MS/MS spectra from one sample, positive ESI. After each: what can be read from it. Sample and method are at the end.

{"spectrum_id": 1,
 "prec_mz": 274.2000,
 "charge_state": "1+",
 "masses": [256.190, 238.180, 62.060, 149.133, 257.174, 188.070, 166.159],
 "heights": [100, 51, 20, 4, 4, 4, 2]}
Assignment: C14H28NO4+; most likely C14H27NO4 as [M+H]+. No structure assigned. (p = 0.92). Retention 261 s.
Annotated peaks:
62.060 = C2H8NO+
238.180 = C14H24NO2+ loss of 2 H2O
256.190 = C14H26NO3+ loss of H2O

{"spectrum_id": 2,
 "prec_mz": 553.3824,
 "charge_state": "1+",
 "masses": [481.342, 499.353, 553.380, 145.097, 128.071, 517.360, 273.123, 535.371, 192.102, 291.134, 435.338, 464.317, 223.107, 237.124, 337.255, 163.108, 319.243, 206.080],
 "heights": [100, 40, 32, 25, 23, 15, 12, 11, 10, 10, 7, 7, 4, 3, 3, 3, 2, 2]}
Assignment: C30H53N2O7+; most likely C30H52N2O7 as [M+H]+. No structure assigned. Likely class: Steroids and steroid derivatives. (p = 0.89). Retention 261 s.
Candidates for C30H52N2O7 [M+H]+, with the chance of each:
CC(CCC(=O)NC(CCC(O)CN)C(=O)O)C1CCC2C3C(O)CC4CC(O)CCC4(C)C3CC(O)C12C (in silico) 0.15
CC(CCC(=O)NC(CC(O)CCN)C(=O)O)C1CCC2C3C(O)CC4CC(O)CCC4(C)C3CC(O)C12C (in silico) 0.03
CC(CCC(=O)NC(C(=O)O)C(O)CCCN)C1CCC2C3C(O)CC4CC(O)CCC4(C)C3CC(O)C12C (in silico) 0.03
something else 0.79
Annotated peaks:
128.071 = C6H10NO2+
145.097 = C6H13N2O2+
192.102 = C11H14NO2+
273.123 = C15H17N2O3+
291.134 = C15H19N2O4+
435.338 = C29H43N2O+
464.317 = C30H42NO3+ loss of H11NO4
481.342 = C30H45N2O3+ loss of H8O4
499.353 = C30H47N2O4+ loss of 3 H2O
553.380 = C30H53N2O7+ precursor

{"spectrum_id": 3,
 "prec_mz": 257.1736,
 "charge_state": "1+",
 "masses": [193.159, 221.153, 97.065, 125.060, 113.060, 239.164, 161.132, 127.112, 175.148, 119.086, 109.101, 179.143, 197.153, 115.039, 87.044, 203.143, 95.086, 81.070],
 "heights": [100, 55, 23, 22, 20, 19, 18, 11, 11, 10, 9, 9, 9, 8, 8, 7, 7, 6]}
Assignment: Ion formula C14H25O4+; adduct and structure open. (p = 1.00). Retention 261 s.
Annotated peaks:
81.070 = C6H9+
87.044 = C4H7O2+
95.086 = C7H11+
97.065 = C6H9O+
109.101 = C8H13+
113.060 = C6H9O2+
115.039 = C5H7O3+
119.086 = C9H11+
125.060 = C7H9O2+
127.112 = C8H15O+
161.132 = C12H17+ loss of C2H8O4
175.148 = C13H19+ loss of CH6O4
179.143 = C12H19O+ loss of C2H6O3
193.159 = C13H21O+ loss of CH2O2 + H2O
197.153 = C12H21O2+ loss of C2H4O2
203.143 = C14H19O+ loss of 3 H2O
221.153 = C14H21O2+ loss of 2 H2O
239.164 = C14H23O3+ loss of H2O

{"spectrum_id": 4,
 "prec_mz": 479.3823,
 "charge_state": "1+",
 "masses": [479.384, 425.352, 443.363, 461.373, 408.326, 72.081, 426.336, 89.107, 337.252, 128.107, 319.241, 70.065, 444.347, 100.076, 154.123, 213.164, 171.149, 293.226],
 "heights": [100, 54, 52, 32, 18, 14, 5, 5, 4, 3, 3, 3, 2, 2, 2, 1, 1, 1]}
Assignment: [M+H]+ of C28H50N2O4. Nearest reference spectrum Putrescine-CA, CC(CCC(=O)NCCCCN)C1CCC2C3C(O)CC4CC(O)CCC4(C)C3CC(O)C12C; the fit is partial, so an isomer is as likely. Retention 261 s.
Annotated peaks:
72.081 = C4H10N+
89.107 = C4H13N2+
100.076 = C5H10NO+
128.107 = C7H14NO+
154.123 = C9H16NO+
171.149 = C9H19N2O+
213.164 = C16H21+
408.326 = C28H42NO+ loss of H9NO3
425.352 = C28H45N2O+ loss of 3 H2O
426.336 = C28H44NO2+ loss of 2 H2O + NH3
443.363 = C28H47N2O2+ loss of 2 H2O
444.347 = C28H46NO3+ loss of H2O + NH3
461.373 = C28H49N2O3+ loss of H2O
479.384 = C28H51N2O4+ precursor

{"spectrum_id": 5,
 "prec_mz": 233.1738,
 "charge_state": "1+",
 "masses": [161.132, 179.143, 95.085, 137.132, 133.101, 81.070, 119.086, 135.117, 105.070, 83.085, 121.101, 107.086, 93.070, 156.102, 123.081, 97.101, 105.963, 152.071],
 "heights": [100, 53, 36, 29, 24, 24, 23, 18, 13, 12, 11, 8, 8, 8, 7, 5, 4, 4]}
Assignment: C12H25O4+; most likely C12H24O4 as [M+H]+. No structure assigned. (p = 0.96). Retention 261 s.
Candidates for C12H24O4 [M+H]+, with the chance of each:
11,12-dihydroxydodecanoic acid, O=C(O)CCCCCCCCCC(O)CO 0.04
O=C(O)CCCCC(O)CCCCCCO (in silico) 0.03
O=C(O)CCCCCC(O)CCCCCO (in silico) 0.03
something else 0.90
Annotated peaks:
81.070 = C6H9+
83.085 = C6H11+
93.070 = C7H9+
95.085 = C7H11+
97.101 = C7H13+
105.070 = C8H9+
107.086 = C8H11+
119.086 = C9H11+
121.101 = C9H13+
123.081 = C8H11O+
133.101 = C10H13+
135.117 = C10H15+ loss of C2H10O4
137.132 = C10H17+ loss of C2H8O4
161.132 = C12H17+ loss of H8O4
179.143 = C12H19O+ loss of 3 H2O

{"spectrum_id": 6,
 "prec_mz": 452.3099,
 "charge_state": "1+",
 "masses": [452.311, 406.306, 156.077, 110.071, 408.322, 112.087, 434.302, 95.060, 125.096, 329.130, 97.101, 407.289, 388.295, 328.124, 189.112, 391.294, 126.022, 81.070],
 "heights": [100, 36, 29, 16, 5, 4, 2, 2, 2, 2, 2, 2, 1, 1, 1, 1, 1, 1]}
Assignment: C24H42N3O5+; most likely C24H41N3O5 as [M+H]+. No structure assigned. Likely class: Carboxylic acids and derivatives. (p = 0.92). Retention 262 s.
Candidates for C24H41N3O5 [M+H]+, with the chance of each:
O=C(O)CCCCCCCCCCCCCCCCC(=O)NC(Cc1cnc[nH]1)C(=O)O (in silico) 0.12
O=C(CCCCCCCC1OC1CCCCCCCCO)NC(Cc1cnc[nH]1)C(=O)O (in silico) 0.04
something else 0.84
Annotated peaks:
95.060 = C5H7N2+
97.101 = C7H13+
110.071 = C5H8N3+
112.087 = C5H10N3+
125.096 = C8H13O+
156.077 = C6H10N3O2+
406.306 = C23H40N3O3+ loss of CH2O2
407.289 = C23H39N2O4+ loss of CH3NO
408.322 = C23H42N3O3+ loss of CO2
434.302 = C24H40N3O4+ loss of H2O
452.311 = C24H42N3O5+ precursor

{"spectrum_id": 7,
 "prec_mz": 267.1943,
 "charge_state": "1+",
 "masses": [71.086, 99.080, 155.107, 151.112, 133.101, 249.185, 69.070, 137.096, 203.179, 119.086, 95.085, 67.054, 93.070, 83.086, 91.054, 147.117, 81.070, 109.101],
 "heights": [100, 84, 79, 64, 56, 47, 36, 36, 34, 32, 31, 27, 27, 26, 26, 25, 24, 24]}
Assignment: Ion formula C16H27O3+; adduct and structure open. (p = 1.00). Retention 262 s.
Annotated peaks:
67.054 = C5H7+
69.070 = C5H9+
71.086 = C5H11+
81.070 = C6H9+
83.086 = C6H11+
91.054 = C7H7+
93.070 = C7H9+
95.085 = C7H11+
99.080 = C6H11O+
109.101 = C8H13+
119.086 = C9H11+
133.101 = C10H13+
137.096 = C9H13O+
147.117 = C11H15+
151.112 = C10H15O+
155.107 = C9H15O2+
203.179 = C15H23+ loss of CH2O2 + H2O
249.185 = C16H25O2+ loss of H2O

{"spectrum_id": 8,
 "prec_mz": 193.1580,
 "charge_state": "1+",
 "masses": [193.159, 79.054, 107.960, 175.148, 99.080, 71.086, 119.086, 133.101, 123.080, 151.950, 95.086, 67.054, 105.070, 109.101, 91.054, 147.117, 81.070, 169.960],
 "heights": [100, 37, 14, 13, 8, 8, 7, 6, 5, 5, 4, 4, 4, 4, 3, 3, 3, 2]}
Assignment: Ion formula C13H21O+; adduct and structure open. (p = 1.00). Retention 264 s.
Annotated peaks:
67.054 = C5H7+
71.086 = C5H11+
79.054 = C6H7+
81.070 = C6H9+
91.054 = C7H7+
95.086 = C7H11+ loss of C6H10O
99.080 = C6H11O+ loss of C7H10
105.070 = C8H9+ loss of C5H12O
109.101 = C8H13+ loss of C5H8O
119.086 = C9H11+ loss of C4H10O
123.080 = C8H11O+ loss of C5H10
133.101 = C10H13+ loss of C3H8O
147.117 = C11H15+ loss of C2H6O
175.148 = C13H19+ loss of H2O
193.159 = C13H21O+ precursor

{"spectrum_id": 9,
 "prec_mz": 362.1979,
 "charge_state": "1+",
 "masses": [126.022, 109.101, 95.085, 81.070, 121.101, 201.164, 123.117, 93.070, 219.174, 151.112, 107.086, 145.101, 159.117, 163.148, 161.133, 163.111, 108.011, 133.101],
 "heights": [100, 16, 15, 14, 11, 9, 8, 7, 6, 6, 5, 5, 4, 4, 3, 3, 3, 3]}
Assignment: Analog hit: FA 14:1 amide of taurine | [M+H]+ | delta +27.9949 | +CO. (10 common, 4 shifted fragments) So [M+H]+ of C17H31NO5S. The scaffold is a hypothesis. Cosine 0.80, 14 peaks. Retention 264 s.
Annotated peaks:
81.070 = C6H9+
93.070 = C7H9+
95.085 = C7H11+
107.086 = C8H11+
108.011 = C2H6NO2S+
109.101 = C8H13+
121.101 = C9H13+
123.117 = C9H15+
126.022 = C2H8NO3S+
151.112 = C10H15O+
163.111 = C11H15O+
219.174 = C15H23O+

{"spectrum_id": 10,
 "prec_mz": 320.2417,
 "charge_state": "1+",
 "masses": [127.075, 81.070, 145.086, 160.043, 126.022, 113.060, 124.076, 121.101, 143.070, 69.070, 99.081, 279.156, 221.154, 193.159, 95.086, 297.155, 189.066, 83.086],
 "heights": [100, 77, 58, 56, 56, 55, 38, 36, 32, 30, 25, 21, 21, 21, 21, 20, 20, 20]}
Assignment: Ion formula C16H34NO5+; adduct and structure open. (p = 0.98). Retention 264 s.
Annotated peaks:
69.070 = C5H9+
81.070 = C6H9+
83.086 = C6H11+
95.086 = C7H11+
99.081 = C6H11O+
113.060 = C6H9O2+
121.101 = C9H13+
127.075 = C7H11O2+
143.070 = C7H11O3+
145.086 = C7H13O3+
193.159 = C13H21O+
221.154 = C14H21O2+ loss of C2H13NO3

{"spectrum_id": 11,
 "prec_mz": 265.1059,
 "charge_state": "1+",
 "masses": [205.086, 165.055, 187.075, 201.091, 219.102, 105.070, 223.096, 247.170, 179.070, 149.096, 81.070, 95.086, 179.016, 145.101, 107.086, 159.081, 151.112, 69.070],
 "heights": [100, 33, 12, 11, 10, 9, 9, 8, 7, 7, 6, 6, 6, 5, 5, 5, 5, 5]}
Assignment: Ion formula C14H17O5+; adduct and structure open. (p = 0.99). Retention 266 s.
Annotated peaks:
69.070 = C5H9+
81.070 = C6H9+
95.086 = C7H11+
105.070 = C8H9+
107.086 = C8H11+
145.101 = C11H13+
149.096 = C10H13O+
151.112 = C10H15O+
159.081 = C11H11O+
165.055 = C9H9O3+
179.070 = C10H11O3+ loss of C4H6O2
187.075 = C12H11O2+ loss of C2H6O3
201.091 = C13H13O2+ loss of CH2O2 + H2O
205.086 = C12H13O3+ loss of C2H4O2
219.102 = C13H15O3+ loss of CH2O2
223.096 = C12H15O4+ loss of C2H2O

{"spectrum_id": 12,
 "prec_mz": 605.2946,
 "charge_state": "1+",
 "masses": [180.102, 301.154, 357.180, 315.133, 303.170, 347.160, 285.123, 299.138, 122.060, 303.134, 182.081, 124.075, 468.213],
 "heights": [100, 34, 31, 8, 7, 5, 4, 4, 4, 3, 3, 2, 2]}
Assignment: C33H41N4O7+; most likely C33H40N4O7 as [M+H]+. No structure assigned. Likely class: Tetrapyrroles and derivatives. (p = 0.94). Retention 267 s.
Annotated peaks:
180.102 = C10H14NO2+
285.123 = C16H17N2O3+
299.138 = C17H19N2O3+
301.154 = C17H21N2O3+
303.170 = C17H23N2O3+
315.133 = C17H19N2O4+
347.160 = C18H23N2O5+
357.180 = C20H25N2O4+

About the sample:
Source: Panthera tigris
Acquired on: Q Exactive
Material: feces
Extract: 50% methanol
Method: LC-MS/MS, Q Exactive, DDA
Title: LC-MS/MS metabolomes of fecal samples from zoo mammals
Keywords: Feces
Accession: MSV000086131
